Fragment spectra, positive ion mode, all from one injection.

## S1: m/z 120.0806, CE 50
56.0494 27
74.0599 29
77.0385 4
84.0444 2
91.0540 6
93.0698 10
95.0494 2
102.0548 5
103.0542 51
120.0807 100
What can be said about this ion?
Composition C8H10N+; not identified further. Possibly formed in the source. Eluted at 1107 s.
Peak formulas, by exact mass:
120.0807 C8H10N+ (precursor)
103.0542 C8H7+ (loss of NH3)
93.0698 C7H9+ (loss of HCN)
91.0540 C7H7+ (loss of CH3N)
77.0385 C6H5+ (loss of C2H5N)
56.0494 C3H6N+ (loss of C5H4)

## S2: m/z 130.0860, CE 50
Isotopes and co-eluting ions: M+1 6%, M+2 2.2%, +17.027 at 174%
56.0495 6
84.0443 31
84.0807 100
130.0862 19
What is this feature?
Composition C6H12NO2+; not identified further. Likely class: Carboxylic acids and derivatives. Eluted at 1108 s.
Peak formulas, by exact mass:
130.0862 C6H12NO2+ (precursor)
84.0807 C5H10N+ (loss of CH2O2)
84.0443 C4H6NO+ (loss of C2H6O)
56.0495 C3H6N+ (loss of C3H6O2)

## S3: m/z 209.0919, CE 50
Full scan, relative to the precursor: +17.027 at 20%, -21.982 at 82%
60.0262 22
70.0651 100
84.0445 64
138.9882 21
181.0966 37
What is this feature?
Composition C10H13N2O3+; not identified further. Likely class: Carboxylic acids and derivatives. Eluted at 1107 s.
Ranked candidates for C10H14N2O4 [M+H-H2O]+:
PyroGlu-Pro, O=C1CCC(C(=O)N2CCCC2C(=O)O)N1 15%
none of these 85%
Peak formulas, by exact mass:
181.0966 C9H13N2O2+ (loss of CO)
84.0445 C4H6NO+ (loss of C6H7NO2)
70.0651 C4H8N+ (loss of C6H5NO3)

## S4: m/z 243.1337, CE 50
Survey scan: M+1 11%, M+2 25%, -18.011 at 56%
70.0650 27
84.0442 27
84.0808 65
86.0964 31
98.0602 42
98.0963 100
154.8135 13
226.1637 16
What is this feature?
Composition C11H19N2O4+; not identified further. Eluted at 1107 s.
Peak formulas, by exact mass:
98.0963 C6H12N+ (loss of C5H7NO4)
98.0602 C5H8NO+ (loss of C6H11NO3)
86.0964 C5H12N+ (loss of C6H7NO4)
84.0808 C5H10N+ (loss of C6H9NO4)
84.0442 C4H6NO+ (loss of C7H13NO3)
70.0650 C4H8N+ (loss of C7H11NO4)

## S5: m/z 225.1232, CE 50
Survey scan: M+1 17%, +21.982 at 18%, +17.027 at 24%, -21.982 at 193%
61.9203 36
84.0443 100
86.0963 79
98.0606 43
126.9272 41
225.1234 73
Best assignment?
Composition C11H17N2O3+; not identified further. Likely class: Carboxylic acids and derivatives. Eluted at 1107 s.
Ranked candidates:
Pyroglutamylleucine, CC(C)CC(NC(=O)C1CCC(=O)N1)C(=O)O as [M+H-H2O]+ 16%
5-(7-oxa-4-azaspiro[2.5]octane-4-carbonyl)pyrrolidin-2-one, O=C1CCC(C(=O)N2CCOCC23CC3)N1 as [M+H]+ 4%
5-[2-oxo-3-(5-oxopyrrolidin-2-yl)propyl]pyrrolidin-2-one, O=C(CC1CCC(=O)N1)CC1CCC(=O)N1 as [M+H]+ 3%
none of these 77%
Peak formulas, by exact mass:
225.1234 C11H17N2O3+ (precursor)
98.0606 C5H8NO+ (loss of C6H9NO2)
86.0963 C5H12N+ (loss of C6H5NO3)
84.0443 C4H6NO+ (loss of C7H11NO2)

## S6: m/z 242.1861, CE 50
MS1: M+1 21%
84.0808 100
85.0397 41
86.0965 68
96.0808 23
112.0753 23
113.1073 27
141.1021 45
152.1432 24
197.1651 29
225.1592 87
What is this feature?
Likely formula C12H23N3O2 ([M+H]+, ion C12H24N3O2+). Eluted at 1106 s.
Ranked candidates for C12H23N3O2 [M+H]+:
3-(4-aminobutyl)-6-(2-methylpropyl)piperazine-2,5-dione, CC(C)CC1NC(=O)C(CCCCN)NC1=O 34%
3-(4-aminobutyl)-6-[(2S)-butan-2-yl]piperazine-2,5-dione, CCC(C)C1NC(=O)C(CCCCN)NC1=O (in silico) 12%
none of these 54%
Peak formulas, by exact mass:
225.1592 C12H21N2O2+ (loss of NH3)
197.1651 C11H21N2O+ (loss of CH3NO)
152.1432 C10H18N+ (loss of C2H6N2O2)
141.1021 C7H13N2O+ (loss of C5H11NO)
113.1073 C6H13N2+ (loss of C6H11NO2)
112.0753 C6H10NO+ (loss of C6H14N2O)
96.0808 C6H10N+ (loss of C6H14N2O2)
86.0965 C5H12N+ (loss of C7H12N2O2)
85.0397 C3H5N2O+ (loss of C9H19NO)
84.0808 C5H10N+ (loss of C7H14N2O2)

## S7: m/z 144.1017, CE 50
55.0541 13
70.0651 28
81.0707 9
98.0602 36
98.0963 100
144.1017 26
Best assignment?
Composition C7H14NO2+; not identified further. Likely class: Carboxylic acids and derivatives. Eluted at 1107 s.
Peak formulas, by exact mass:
144.1017 C7H14NO2+ (precursor)
98.0963 C6H12N+ (loss of CH2O2)
98.0602 C5H8NO+ (loss of C2H6O)
81.0707 C6H9+ (loss of CH5NO2)
70.0651 C4H8N+ (loss of C3H6O2)
55.0541 C4H7+ (loss of C3H7NO2)

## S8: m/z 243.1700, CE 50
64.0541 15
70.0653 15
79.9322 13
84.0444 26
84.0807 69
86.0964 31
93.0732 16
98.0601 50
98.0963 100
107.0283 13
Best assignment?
Composition C12H23N2O3+; not identified further. Eluted at 1106 s.
Peak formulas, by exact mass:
98.0963 C6H12N+ (loss of C6H11NO3)
98.0601 C5H8NO+ (loss of C7H15NO2)
86.0964 C5H12N+ (loss of C7H11NO3)
84.0807 C5H10N+ (loss of C7H13NO3)
84.0444 C4H6NO+ (loss of C8H17NO2)
70.0653 C4H8N+ (loss of C8H15NO3)

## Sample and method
Organism or sample type: Escherichia coli
Instrument: Thermo Orbitrap Exploris 240
Sample metadata: material: culture supernatant; strain: clinical isolate; treatment: untreated growth control; time: 0 h
Title: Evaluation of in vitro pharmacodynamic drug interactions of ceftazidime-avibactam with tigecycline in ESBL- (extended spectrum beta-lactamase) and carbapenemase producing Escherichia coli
